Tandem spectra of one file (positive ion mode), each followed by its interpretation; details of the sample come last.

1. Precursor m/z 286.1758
70.0654: 91.5 [C4H8N+] | 72.0811: 6.7 [C4H10N+] | 84.0809: 16.6 [C5H10N+] | 86.0965: 25.8 [C5H12N+] | 100.1387: 3.4 | 116.0711: 6.0 [C5H10NO2+] | 121.0646: 6.3 | 127.0866: 100.0 [C6H11N2O+]
128.0903: 3.3 | 129.1020: 4.2 [C6H13N2O+] | 130.0860: 4.6 | 155.0815: 47.0 [C7H11N2O2+] | 183.0648: 7.7 | 217.0152: 5.6 | 229.1555: 24.3 [C11H21N2O3+ (C2H3NO lost)] | 239.0211: 5.0
244.9941: 3.3 | 286.1754: 12.1 [C13H24N3O4+ precursor]
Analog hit: diprotin A | CCC(C)C(N)C(=O)N1CCCC1C(=O)NC(C(=O)O)C(C)CC | [M+H]+ | delta -56.0626 | -C4H8. (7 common, 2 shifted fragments) Formula C13H23N3O4, [M+H]+. Treat the relationship as a lead only. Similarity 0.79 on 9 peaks. tR 1.2 min.

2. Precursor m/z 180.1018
72.0810: 2.6 | 84.0808: 3.7 | 106.0652: 4.2 [C7H8N+ (C3H6O2 lost)] | 108.0444: 19.5 [C6H6NO+ (C4H8O lost)] | 111.9684: 7.4 | 120.0808: 100.0 [C8H10N+ (C2H4O2 lost)] | 121.0648: 4.0 | 121.0843: 4.0
129.9791: 2.4 | 131.0494: 2.1 | 134.0601: 8.3 [C8H8NO+ (C2H6O lost)] | 139.9818: 2.7 | 152.0706: 10.3 [C8H10NO2+ (C2H4 lost)] | 157.9739: 2.0 | 180.1015: 4.7 [C10H14NO2+ precursor]
Likely formula C10H13NO2 ([M+H]+, ion C10H14NO2+). (p = 0.94). tR 1.2 min.

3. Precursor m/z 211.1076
70.0654: 24.3 [C4H8N+] | 72.0810: 96.2 [C4H10N+] | 84.0807: 10.5 [C5H10N+] | 85.0285: 25.0 [C4H5O2+] | 86.0964: 26.6 [C5H12N+] | 91.0388: 9.5 [C3H7O3+] | 96.0444: 31.8 [C5H6NO+] | 120.0806: 23.4 [C8H10N+ (C2H5NO3 lost)]
122.0964: 100.0 [C8H12N+ (C2H3NO3 lost)] | 139.1228: 20.6 [C8H15N2+ (C2O3 lost)] | 148.0753: 10.2 [C9H10NO+ (CH5NO2 lost)] | 149.0598: 26.4 [C9H9O2+ (CH6N2O lost)] | 150.0914: 43.4 [C9H12NO+ (CH3NO2 lost)] | 152.0343: 42.5 [C7H6NO3+ (C3H9N lost)] | 167.1177: 31.7 [C9H15N2O+ (CO2 lost)] | 193.9297: 11.3
194.0811: 26.1 [C10H12NO3+ (NH3 lost)] | 211.1080: 46.0 [C10H15N2O3+ precursor]
Likely formula C10H14N2O3 ([M+H]+, ion C10H15N2O3+). (p = 0.88). tR 1.3 min.
Candidates for C10H14N2O3 [M+H]+, with the chance of each: NCCCCn1c(C=O)ccc1C(=O)O (in silico) (0.12); none of these (0.88)

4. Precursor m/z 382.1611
60.0449: 31.2 [C2H6NO+] | 70.0655: 11.6 [C4H8N+] | 72.0811: 11.5 [C4H10N+] | 86.0964: 11.0 [C5H12N+] | 102.0548: 9.0 [C4H8NO2+] | 120.0809: 44.7 [C8H10N+] | 126.0550: 40.6 [C6H8NO2+] | 136.0758: 26.4 [C8H10NO+]
140.0681: 7.6 | 144.0654: 20.2 [C6H10NO3+] | 154.0498: 29.8 [C7H8NO3+] | 166.0866: 38.4 [C9H12NO2+] | 171.0762: 36.0 [C7H11N2O3+] | 173.1282: 7.3 [C8H17N2O2+] | 189.0869: 100.0 [C7H13N2O4+] | 201.1233: 6.8 [C9H17N2O3+]
217.0811: 63.9 [C8H13N2O5+] | 237.1236: 28.5 [C12H17N2O3+]
Likely formula C17H23N3O7 ([M+H]+, ion C17H24N3O7+). (p = 0.99). tR 1.3 min.
Candidates for C17H23N3O7 [M+H]+, with the chance of each: Ser-Glu-Phe, NC(CO)C(=O)NC(CCC(=O)O)C(=O)NC(Cc1ccccc1)C(=O)O (0.48); none of these (0.52)

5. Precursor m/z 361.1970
70.0652: 6.5 [C4H8N+] | 84.0441: 3.3 | 84.0808: 3.6 | 86.0965: 21.9 [C5H12N+] | 98.0960: 3.2 | 116.0705: 22.6 [C5H10NO2+] | 128.1073: 3.1 | 164.1066: 24.7 [C10H14NO+]
166.1221: 8.7 [C10H16NO+] | 182.1175: 11.6 [C10H16NO2+] | 200.1279: 100.0 [C10H18NO3+] | 212.0918: 4.6 [C10H14NO4+] | 218.1391: 13.5 [C10H20NO4+] | 229.1545: 11.3 [C11H21N2O3+] | 307.1644: 56.2 [C16H23N2O4+ (3 H2O lost)] | 308.1678: 3.6
325.1752: 43.3 [C16H25N2O5+ (2 H2O lost)] | 343.1861: 14.9 [C16H27N2O6+ (H2O lost)]
Likely formula C16H28N2O7 ([M+H]+, ion C16H29N2O7+). Class: Carboxylic acids and derivatives. (p = 0.78). tR 1.4 min.

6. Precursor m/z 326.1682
70.0654: 15.8 [C4H8N+] | 72.0812: 4.3 [C4H10N+] | 84.0809: 10.2 [C5H10N+] | 86.0965: 4.3 [C5H12N+] | 130.0860: 4.8 [C6H12NO2+] | 134.0473: 12.6 [C7H6N2O+•] | 149.0714: 3.6 [C8H9N2O+] | 169.1339: 2.9 [C9H17N2O+]
213.1231: 3.4 [C10H17N2O3+] | 233.0368: 19.7 | 246.0444: 3.9 | 247.1189: 69.9 | 260.0227: 9.2 | 261.0305: 16.6 | 279.9911: 5.2 | 308.0258: 24.2
308.1579: 2.9 [C13H23N3NaO4+ (H2O lost)] | 326.1682: 100.0 [C13H25N3NaO5+ precursor]
Likely formula C13H25N3O5 ([M+Na]+, ion C13H25N3NaO5+). This ion alone may not settle the call. (p = 0.93). tR 1.5 min.

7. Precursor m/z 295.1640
84.0809: 7.6 [C5H10N+] | 86.0965: 8.3 [C5H12N+] | 91.0542: 4.9 [C7H7+] | 119.0491: 5.7 [C8H7O+] | 121.0647: 4.1 [C8H9O+] | 130.0862: 3.6 | 136.0757: 100.0 [C8H10NO+] | 137.0790: 4.0
206.1175: 14.7 [C12H16NO2+ (C3H7NO2 lost)] | 278.1746: 6.1 | 295.1684: 10.2 [C15H23N2O4+ precursor]
[M+H]+ of C15H22N2O4: H-Tyr-Ile-OH, CCC(C)C(NC(=O)C(N)Cc1ccc(O)cc1)C(=O)O, or an isomer much like it. Class: Carboxylic acids and derivatives. (p = 0.92). tR 1.8 min.
Candidates for C15H22N2O4 [M+H]+, with the chance of each: H-Tyr-Ile-OH, CCC(C)C(NC(=O)C(N)Cc1ccc(O)cc1)C(=O)O (0.16); H-Tyr-Leu-OH, CC(C)CC(NC(=O)C(N)Cc1ccc(O)cc1)C(=O)O (0.09); none of these (0.75)

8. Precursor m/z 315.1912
70.0654: 14.7 [C4H8N+] | 72.0811: 9.4 [C4H10N+] | 84.0808: 8.6 [C5H10N+] | 86.0965: 15.5 [C5H12N+] | 105.0334: 10.2 [C7H5O+] | 116.0705: 16.7 [C5H10NO2+] | 120.0805: 5.0 [C8H10N+] | 144.9806: 2.5
149.0598: 55.0 [C9H9O2+] | 173.1283: 9.9 [C8H17N2O2+] | 219.1488: 5.5 [C13H19N2O+ (C2H8O4 lost)] | 232.9274: 8.3 | 233.1652: 3.6 [C14H21N2O+ (CH6O4 lost)] | 237.1588: 4.5 [C13H21N2O2+ (C2H6O3 lost)] | 261.1584: 5.1 | 279.1699: 10.1 [C15H23N2O3+ (2 H2O lost)]
297.1801: 9.8 [C15H25N2O4+ (H2O lost)] | 315.1918: 100.0 [C15H27N2O5+ precursor]
Ion formula probably C15H27N2O5+. (p = 0.62). tR 1.9 min.

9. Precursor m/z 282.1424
57.0706: 2.2 [C4H9+] | 70.0653: 6.5 [C4H8N+] | 72.0809: 3.4 [C4H10N+] | 84.0809: 17.5 [C5H10N+] | 86.0965: 15.1 [C5H12N+] | 103.9691: 2.6 | 109.8627: 2.9 | 116.0711: 3.1 [C5H10NO2+]
136.0750: 3.0 [C8H10NO+] | 197.9835: 3.0 | 210.2047: 2.8 | 218.1162: 3.2 | 273.3054: 3.3 | 282.1425: 100.0 [C11H21N3NaO4+ precursor]
Likely formula C11H21N3O4 ([M+Na]+, ion C11H21N3NaO4+). Class: Carboxylic acids and derivatives. This ion alone may not settle the call. (p = 0.92). tR 2.0 min.

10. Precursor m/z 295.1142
70.0655: 10.8 [C4H8N+] | 72.0810: 7.6 [C4H10N+] | 74.0604: 4.5 [C3H8NO+] | 84.0447: 5.7 [C4H6NO+] | 84.0809: 38.8 [C5H10N+] | 86.0966: 50.4 [C5H12N+] | 110.0710: 6.1 [C5H8N3+] | 114.0653: 3.9
116.0704: 18.3 [C5H10NO2+] | 120.0805: 18.7 [C8H10N+] | 129.1010: 5.1 | 130.0860: 15.7 [C6H12NO2+] | 134.0810: 42.5 [C5H12NO3+] | 136.0618: 100.0 [C5H6N5+] | 143.9642: 4.1 | 162.0411: 56.1 [C6H4N5O+]
206.0552: 7.3 [C9H8N3O3+ (C2H7N3O lost)] | 230.9113: 3.5
Likely formula C11H14N6O4 ([M+H]+, ion C11H15N6O4+). (p = 0.94). tR 2.1 min.
Candidates for C11H14N6O4 [M+H]+, with the chance of each: COC(=O)C(NC(=O)Nc1ncnc2nc[nH]c12)C(C)O (in silico) (0.21); none of these (0.79)

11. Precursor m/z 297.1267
70.0653: 6.7 [C4H8N+] | 72.0810: 2.2 | 84.0809: 8.4 [C5H10N+] | 86.0965: 6.1 [C5H12N+] | 104.0528: 2.0 | 114.0661: 4.3 | 120.0808: 100.0 [C8H10N+] | 121.0840: 5.3
130.0863: 3.7 | 150.0583: 13.7 [C5H12NO2S+] | 232.9280: 11.7 | 250.9382: 5.9
[M+H]+ of C14H20N2O3S: H-Phe-Met-OH, CSCCC(NC(=O)C(N)Cc1ccccc1)C(=O)O, or an isomer much like it. Class: Carboxylic acids and derivatives. (p = 0.92). tR 2.2 min.
Candidates for C14H20N2O3S [M+H]+, with the chance of each: H-Phe-Met-OH, CSCCC(NC(=O)C(N)Cc1ccccc1)C(=O)O (0.92); none of these (0.08)

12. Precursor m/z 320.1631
56.0500: 2.4 [C3H6N+] | 70.0654: 13.4 [C4H8N+] | 72.0811: 2.7 [C4H10N+] | 84.0444: 2.7 [C4H6NO+] | 84.0809: 10.2 [C5H10N+] | 86.0965: 63.7 [C5H12N+] | 104.0528: 19.5 [C4H10NS+] | 110.0711: 3.0 [C5H8N3+]
116.0707: 5.1 [C5H10NO2+] | 120.0807: 5.8 [C8H10N+] | 127.0868: 6.3 [C6H11N2O+] | 129.1019: 3.0 [C6H13N2O+] | 133.0316: 17.0 [C5H9O2S+] | 143.1179: 100.0 [C7H15N2O+] | 144.1214: 3.2 | 150.0584: 45.9 [C5H12NO2S+]
171.1129: 19.2
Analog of Leu-met (CSCCC(NC(=O)C(N)CC(C)C)C(=O)O); mass difference +57.0215, +C2H3NO. (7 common, 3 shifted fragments) So [M+H]+ of C13H25N3O4S. The scaffold is a hypothesis. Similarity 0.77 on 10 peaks. tR 2.2 min.

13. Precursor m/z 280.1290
70.0654: 13.4 [C4H8N+] | 72.0808: 13.6 [C4H10N+] | 83.0604: 12.0 [C4H7N2+] | 84.0807: 23.2 [C5H10N+] | 86.0963: 31.1 [C5H12N+] | 96.0442: 17.4 [C5H6NO+] | 129.1017: 7.5 [C6H13N2O+] | 149.0234: 14.6 [C8H5O3+]
150.0548: 6.6 [C8H8NO2+] | 150.0913: 7.2 [C9H12NO+] | 154.0865: 12.4 [C8H12NO2+] | 165.0658: 39.0 [C8H9N2O2+] | 234.1243: 5.3 [C12H16N3O2+ (CH2O2 lost)] | 234.1485: 7.0 | 235.1443: 7.8 | 236.1394: 26.7 [C12H18N3O2+ (CO2 lost)]
262.1428: 5.5 | 280.1281: 100.0 [C13H18N3O4+ precursor]
C13H18N3O4+ fits the precursor and fragments; [M+H]+ of C13H17N3O4. Structure not assigned. tR 2.2 min.

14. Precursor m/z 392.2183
70.0654: 100.0 [C4H8N+] | 72.0809: 4.1 [C4H10N+] | 84.0444: 7.4 [C4H6NO+] | 84.0809: 5.4 [C5H10N+] | 86.0965: 22.0 [C5H12N+] | 116.0707: 5.7 [C5H10NO2+] | 120.0808: 33.0 [C8H10N+] | 136.0761: 6.7 [C8H10NO+]
149.0235: 14.0 [C8H5O3+] | 166.0863: 41.2 [C9H12NO2+] | 181.0971: 32.6 [C9H13N2O2+] | 183.1492: 43.7 [C10H19N2O+] | 209.0921: 24.2 [C10H13N2O3+] | 211.1439: 13.2 [C11H19N2O2+] | 249.1599: 2.6 | 263.1392: 3.0
295.1640: 2.6 | 392.2190: 3.1 [C20H30N3O5+ precursor]
Likely formula C20H29N3O5 ([M+H]+, ion C20H30N3O5+). (p = 0.99). tR 2.3 min.
Candidates for C20H29N3O5 [M+H]+, with the chance of each: Pro-Ile-Tyr, CCC(C)C(NC(=O)C1CCCN1)C(=O)NC(Cc1ccc(O)cc1)C(=O)O (0.07); Pro-Leu-Tyr, CC(C)CC(NC(=O)C1CCCN1)C(=O)NC(Cc1ccc(O)cc1)C(=O)O (0.07); none of these (0.86)

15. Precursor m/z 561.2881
70.0656: 15.1 [C4H8N+] | 72.0811: 100.0 [C4H10N+] | 86.0965: 41.5 [C5H12N+] | 117.0659: 27.6 [C4H9N2O2+] | 127.0503: 18.8 [C5H7N2O2+] | 141.1023: 20.3 [C7H13N2O+] | 159.1130: 20.5 [C7H15N2O2+] | 169.0610: 42.3 [C7H9N2O3+]
184.0719: 15.4 [C7H10N3O3+] | 187.1076: 14.5 [C8H15N2O3+] | 198.0875: 16.4 [C8H12N3O3+] | 295.1027: 49.1 | 313.1136: 36.2 | 331.1249: 16.5 [C12H19N4O7+] | 366.1786: 28.3 | 384.1871: 16.8
394.1731: 16.2 [C19H26N2O7+•] | 412.1835: 30.1 [C17H26N5O7+]
Likely formula C23H40N6O10 ([M+H]+, ion C23H41N6O10+). (p = 0.96). tR 2.3 min.

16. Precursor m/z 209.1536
67.0546: 20.2 [C5H7+] | 81.0700: 93.4 [C6H9+] | 84.9597: 77.8 | 93.0699: 62.0 [C7H9+] | 95.0856: 100.0 [C7H11+] | 102.9703: 14.9 | 107.0856: 28.2 [C8H11+] | 109.1012: 64.0 [C8H13+]
121.1013: 11.6 [C9H13+ (C4H8O2 lost)] | 125.9862: 12.2 | 143.9968: 22.9 | 144.9612: 13.6 | 149.0597: 12.9 | 149.1326: 64.7 [C11H17+ (C2H4O2 lost)] | 163.1477: 15.1 [C12H19+ (CH2O2 lost)] | 173.1320: 13.1 [C13H17+ (2 H2O lost)]
191.1428: 26.5 [C13H19O+ (H2O lost)] | 209.1524: 22.5 [C13H21O2+ precursor]
Composition C13H21O2+; not identified further. (p = 1.00). tR 2.4 min.

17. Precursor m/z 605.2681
70.0654: 97.3 [C4H8N+] | 72.0811: 15.1 [C4H10N+] | 84.0810: 5.9 [C5H10N+] | 86.0965: 30.1 [C5H12N+] | 87.0552: 29.3 [C3H7N2O+] | 120.0810: 6.5 [C8H10N+] | 129.1020: 4.7 [C6H13N2O+] | 184.0725: 7.9 [C7H10N3O3+]
194.0558: 5.2 [C8H8N3O3+] | 195.0401: 22.2 [C8H7N2O4+] | 211.0820: 6.4 | 212.0664: 40.2 [C8H10N3O4+] | 229.0929: 100.0 | 263.1388: 76.8 [C14H19N2O3+] | 301.1176: 6.7 [C16H17N2O4+] | 309.0820: 8.0 [C12H13N4O6+]
326.1102: 14.5 [C12H16N5O6+] | 343.1315: 40.5
Likely formula C26H36N8O9 ([M+H]+, ion C26H37N8O9+). Class: Polypeptides. (p = 0.90). tR 2.5 min.
Candidates for C26H36N8O9 [M+H]+, with the chance of each: NC(=O)CC(N)C(=O)NC(CC(N)=O)C(=O)NC(CC(N)=O)C(=O)N1CCCC1C(=O)NC(Cc1ccccc1)C(=O)O (in silico) (0.22); none of these (0.78)

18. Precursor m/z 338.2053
70.0654: 20.1 [C4H8N+] | 72.0811: 10.9 [C4H10N+] | 84.0445: 3.1 [C4H6NO+] | 84.0810: 21.3 [C5H10N+] | 86.0966: 25.9 [C5H12N+] | 107.0493: 3.2 [C7H7O+] | 110.0713: 8.1 [C5H8N3+] | 116.0706: 3.7 [C5H10NO2+]
120.0808: 10.6 [C8H10N+] | 136.0752: 4.3 [C8H10NO+] | 138.0914: 3.3 [C8H12NO+] | 154.0838: 10.2 [C6H13NNaO2+] | 164.0692: 4.1 [C7H11NNaO2+] | 177.0549: 9.2 [C10H9O3+] | 225.1212: 45.6 [C9H18N2NaO3+] | 302.1490: 10.9
320.1573: 7.3 | 338.2049: 100.0 [C15H29N3NaO4+ precursor]
Likely formula C15H29N3O4 ([M+Na]+, ion C15H29N3NaO4+). (p = 0.94). tR 2.6 min.

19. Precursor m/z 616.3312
70.0655: 54.0 [C4H8N+] | 72.0810: 11.7 [C4H10N+] | 74.0606: 9.0 [C3H8NO+] | 84.0444: 38.5 [C4H6NO+] | 84.0806: 17.0 [C5H10N+] | 86.0965: 100.0 [C5H12N+] | 102.0550: 42.5 [C4H8NO2+] | 115.0871: 7.7 [C5H11N2O+]
129.0659: 9.7 [C5H9N2O2+] | 143.0819: 7.4 [C6H11N2O2+] | 196.1450: 42.2 [C10H18N3O+] | 197.1289: 62.3 [C10H17N2O2+] | 214.1545: 21.8 [C10H20N3O2+] | 224.1404: 11.9 | 225.1238: 22.2 [C11H17N2O3+] | 226.0840: 9.9 [C10H8N7+]
242.1506: 21.2 [C11H20N3O3+] | 294.1435: 9.2
Likely formula C26H45N7O10 ([M+H]+, ion C26H46N7O10+). (p = 0.95). tR 2.6 min.

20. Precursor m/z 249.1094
79.0543: 5.7 [C6H7+] | 84.0808: 8.0 | 86.0966: 5.3 | 93.0699: 5.8 [C7H9+] | 120.0808: 2.6 | 125.0597: 2.8 | 133.1010: 6.8 [C10H13+] | 135.1168: 100.0 [C10H15+]
136.1200: 20.0 | 137.0455: 2.7 | 149.1322: 5.2 | 161.0124: 2.8 | 177.1275: 11.4 | 178.1306: 2.8 | 195.1377: 18.2 | 196.1417: 6.4
213.1479: 2.9 | 249.1092: 94.4 [C12H18NaO4+ precursor]
Composition C12H18NaO4+; not identified further. This ion alone may not settle the call. (p = 0.98). tR 2.7 min.

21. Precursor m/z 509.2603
70.0653: 7.0 [C4H8N+] | 72.0809: 4.6 [C4H10N+] | 74.0602: 31.9 [C3H8NO+] | 84.0444: 5.3 [C4H6NO+] | 84.0808: 4.5 [C5H10N+] | 86.0965: 27.1 [C5H12N+] | 102.0549: 12.4 [C4H8NO2+] | 120.0808: 100.0 [C8H10N+]
132.1019: 17.2 [C6H14NO2+] | 186.0915: 8.7 [C12H12NO+] | 187.1441: 9.4 [C9H19N2O2+] | 213.0862: 4.9 [C9H13N2O4+] | 215.1389: 16.5 [C10H19N2O3+] | 233.1495: 52.1 [C10H21N2O4+] | 249.1232: 33.7 [C13H17N2O3+] | 277.1180: 29.4 [C14H17N2O4+]
326.1714: 6.6 [C15H24N3O5+] | 378.1657: 6.8 [C18H24N3O6+]
Likely formula C24H36N4O8 ([M+H]+, ion C24H37N4O8+). (p = 0.95). tR 2.8 min.

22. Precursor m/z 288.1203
63.0149: 1.7 | 70.0655: 4.6 [C4H8N+] | 72.0809: 4.0 [C4H10N+] | 81.0699: 2.2 [C6H9+] | 82.0653: 3.9 [C5H8N+] | 84.0808: 13.7 [C5H10N+] | 85.9941: 1.9 | 86.0965: 9.9 [C5H12N+]
90.9764: 5.2 | 107.0491: 9.6 [C7H7O+] | 107.0851: 2.1 [C8H11+] | 120.0802: 3.7 [C8H10N+] | 121.0646: 3.0 [C8H9O+] | 133.1006: 2.9 [C10H13+] | 147.0452: 2.6 | 237.9089: 2.7
246.1131: 4.5 [C14H16NO3+ (H3NaO lost)] | 288.1204: 100.0 [C14H19NNaO4+ precursor]
Composition C14H19NNaO4+; not identified further. (p = 0.91). tR 2.9 min.

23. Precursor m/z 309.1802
70.0654: 2.9 [C4H8N+] | 72.0811: 3.8 [C4H10N+] | 84.0808: 7.6 [C5H10N+] | 86.0965: 20.6 [C5H12N+] | 91.0543: 6.5 [C7H7+] | 119.0493: 4.8 [C8H7O+] | 120.0808: 3.4 [C8H10N+] | 136.0757: 100.0 [C8H10NO+]
137.0792: 4.8 | 144.1016: 3.3 [C7H14NO2+] | 146.1176: 22.0 [C7H16NO2+] | 147.0442: 2.8 | 177.0550: 3.2 | 249.1588: 3.3 [C14H21N2O2+ (C2H4O2 lost)] | 309.1825: 7.4 [C16H25N2O4+ precursor]
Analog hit: H-Tyr-Leu-OH | CC(C)CC(NC(=O)C(N)Cc1ccc(O)cc1)C(=O)O | [M+H]+ | delta +14.0157 | +CH2. (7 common, 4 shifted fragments) Likely C16H24N2O4, observed as [M+H]+. Likely change: one more CH2 (methylated form or homolog). The link is tentative. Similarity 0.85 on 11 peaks. tR 2.9 min.

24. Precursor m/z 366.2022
60.0448: 5.3 [C2H6NO+] | 70.0655: 3.0 | 84.0808: 2.6 | 86.0965: 11.2 [C5H12N+] | 87.0553: 10.6 [C3H7N2O+] | 120.0808: 39.7 [C8H10N+] | 132.1019: 4.3 [C6H14NO2+] | 144.0809: 4.8 [C10H10N+]
162.0913: 13.7 [C10H12NO+] | 207.1128: 100.0 [C11H15N2O2+] | 208.1161: 6.0 | 235.1077: 14.5 [C12H15N2O3+] | 253.1515: 2.7 | 279.1698: 3.9
Composition C18H28N3O5+; not identified further. Class: Polypeptides. (p = 1.00). tR 3.0 min.

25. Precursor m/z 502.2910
70.0655: 15.8 [C4H8N+] | 72.0810: 29.3 [C4H10N+] | 84.0443: 4.4 [C4H6NO+] | 84.0810: 7.9 [C5H10N+] | 86.0965: 29.4 [C5H12N+] | 100.0757: 6.9 [C5H10NO+] | 102.0550: 4.2 [C4H8NO2+] | 110.0712: 5.3 [C5H8N3+]
137.0596: 24.0 [C8H9O2+] | 179.0704: 10.5 [C10H11O3+] | 235.1439: 7.2 [C13H19N2O2+] | 236.1281: 100.0 [C13H18NO3+] | 237.1318: 8.2 | 243.1346: 2.7 | 250.1438: 7.0 [C14H20NO3+] | 306.2166: 2.7
307.2017: 4.2 [C17H27N2O3+] | 502.2918: 56.3 [C27H40N3O6+ precursor]
Likely formula C27H39N3O6 ([M+H]+, ion C27H40N3O6+). Class: Phenols. (p = 0.95). tR 3.0 min.
Candidates for C27H39N3O6 [M+H]+, with the chance of each: COc1cc(CCC(=O)NCCCCNCCCNC(=O)CCc2ccc(O)c(OC)c2)ccc1O (in silico) (0.16); COc1ccc(CCC(=O)NCCCCNCCCNC(=O)CCc2ccc(OC)c(O)c2)cc1O (in silico) (0.03); none of these (0.81)

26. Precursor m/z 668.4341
70.0654: 34.7 [C4H8N+] | 72.0810: 12.9 [C4H10N+] | 86.0965: 42.8 [C5H12N+] | 120.0808: 3.2 | 130.0499: 6.6 [C5H8NO3+] | 147.0763: 29.4 [C5H11N2O3+] | 150.0582: 2.3 | 185.1648: 29.5 [C10H21N2O+]
213.1594: 45.3 [C11H21N2O2+] | 214.1630: 2.2 | 227.1032: 6.3 | 244.1289: 100.0 [C10H18N3O4+] | 245.1322: 3.0 | 281.2229: 2.3 | 326.2432: 23.6 [C17H32N3O3+] | 343.1977: 6.1 [C15H27N4O5+]
425.3117: 2.8
Composition C32H58N7O8+; not identified further. (p = 0.93). tR 3.0 min.

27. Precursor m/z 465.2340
70.0654: 4.2 [C4H8N+] | 72.0810: 3.0 | 84.0809: 3.0 | 86.0965: 23.6 [C5H12N+] | 110.0712: 2.2 | 120.0807: 100.0 [C8H10N+] | 121.0838: 4.6 | 132.1017: 2.7
141.0657: 7.5 [C6H9N2O2+] | 143.1182: 3.2 | 156.0771: 2.0 | 159.0764: 5.5 [C6H11N2O3+] | 166.0865: 2.6 | 187.0714: 8.3 [C7H11N2O4+] | 235.1082: 2.8 | 279.1696: 18.4 [C15H23N2O3+]
334.1389: 2.2
Likely formula C22H32N4O7 ([M+H]+, ion C22H33N4O7+). Class: Polypeptides. (p = 0.97). tR 3.0 min.

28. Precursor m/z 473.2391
60.0560: 7.7 | 70.0654: 3.7 [C4H8N+] | 72.0810: 45.0 [C4H10N+] | 86.0965: 10.7 [C5H12N+] | 97.0760: 11.4 [C5H9N2+] | 107.0490: 5.1 [C7H7O+] | 114.1026: 70.1 [C5H12N3+] | 131.1292: 29.6 [C5H15N4+]
223.0756: 2.8 [C15H11O2+] | 255.1013: 18.3 [C16H15O3+] | 297.1115: 29.7 [C18H17O4+] | 298.1142: 2.6 | 315.1219: 9.5 [C18H19O5+] | 325.1069: 4.6 [C19H17O5+] | 333.1452: 3.7 [C17H21N2O5+] | 414.1916: 4.7 [C23H28NO6+ (CH5N3 lost)]
456.2122: 5.2 [C24H30N3O6+ (NH3 lost)] | 473.2392: 100.0 [C24H33N4O6+ precursor]
Likely formula C24H32N4O6 ([M+H]+, ion C24H33N4O6+). (p = 0.94). tR 3.1 min.

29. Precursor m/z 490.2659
70.0654: 89.7 [C4H8N+] | 86.0965: 21.9 [C5H12N+] | 120.0808: 100.0 [C8H10N+] | 125.0711: 9.4 [C6H9N2O+] | 184.1086: 17.7 [C8H14N3O2+] | 195.0764: 14.4 [C9H11N2O3+] | 212.1034: 18.3 [C9H14N3O3+] | 217.1340: 21.3 [C13H17N2O+]
227.1188: 10.9 [C14H15N2O+] | 245.1282: 12.3 [C14H17N2O2+] | 254.1291: 13.1 [C15H16N3O+] | 255.1112: 13.2 | 279.1697: 20.3 [C15H23N2O3+] | 300.1332: 12.7 [C16H18N3O3+] | 341.1628: 10.5 | 342.1437: 18.6 [C18H20N3O4+]
359.1717: 18.0 [C18H23N4O4+] | 376.2233: 11.8 [C20H30N3O4+]
Likely formula C24H35N5O6 ([M+H]+, ion C24H36N5O6+). (p = 0.99). tR 3.1 min.
Candidates for C24H35N5O6 [M+H]+, with the chance of each: CC(C)CC(NC(=O)C(Cc1ccccc1)NC(=O)C1CCCN1C(=O)C(N)CC(N)=O)C(=O)O (in silico) (0.08); CCC(C)C(NC(=O)C(Cc1ccccc1)NC(=O)C1CCCN1C(=O)C(N)CC(N)=O)C(=O)O (in silico) (0.06); none of these (0.86)

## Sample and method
Organism or sample type: Mus musculus
Mass spectrometer: Q Exactive
Preparation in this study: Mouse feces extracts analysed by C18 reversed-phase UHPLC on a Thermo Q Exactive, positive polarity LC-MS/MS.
Material: feces
Medium: normal chow diet
Genotype: ob/ob leptin-deficient
Data set: SEED - Fpr1
Keywords: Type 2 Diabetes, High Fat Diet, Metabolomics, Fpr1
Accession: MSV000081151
